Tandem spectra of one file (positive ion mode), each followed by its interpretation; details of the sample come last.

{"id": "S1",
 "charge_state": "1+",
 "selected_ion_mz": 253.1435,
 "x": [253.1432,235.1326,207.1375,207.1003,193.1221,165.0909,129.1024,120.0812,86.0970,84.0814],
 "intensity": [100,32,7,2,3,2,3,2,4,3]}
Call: C14H21O4+ fits the precursor and fragments; [M+H]+ of C14H20O4. Structure not assigned. Retention time: 3.7 min.
Annotated peaks: 165.0909 C10H13O2+; 193.1221 C12H17O2+; 207.1375 C13H19O2+; 235.1326 C14H19O3+; 253.1432 C14H21O4+ precursor

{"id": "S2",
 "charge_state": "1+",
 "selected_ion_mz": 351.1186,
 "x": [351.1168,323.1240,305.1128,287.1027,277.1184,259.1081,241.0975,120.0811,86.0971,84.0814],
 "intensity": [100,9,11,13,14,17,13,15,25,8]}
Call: No annotation. Retention time: 3.7 min.

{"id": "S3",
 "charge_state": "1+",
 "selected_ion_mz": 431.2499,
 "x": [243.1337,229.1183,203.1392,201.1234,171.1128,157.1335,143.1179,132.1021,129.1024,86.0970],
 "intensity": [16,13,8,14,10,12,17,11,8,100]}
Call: C19H35N4O7+; most likely C19H34N4O7 as [M+H]+. No structure assigned. Retention time: 3.8 min.
Annotated peaks: 86.0970 C5H12N+; 129.1024 C6H13N2O+; 132.1021 C6H14NO2+; 143.1179 C7H15N2O+; 157.1335 C8H17N2O+; 171.1128 C8H15N2O2+; 201.1234 C9H17N2O3+; 203.1392 C9H19N2O3+; 229.1183 C10H17N2O4+; 243.1337 C11H19N2O4+

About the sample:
Source given for the study: environmental samples
Mass spectrometer: Q Exactive
Material: seawater dissolved organic matter
Extract: PPL solid-phase extraction
Data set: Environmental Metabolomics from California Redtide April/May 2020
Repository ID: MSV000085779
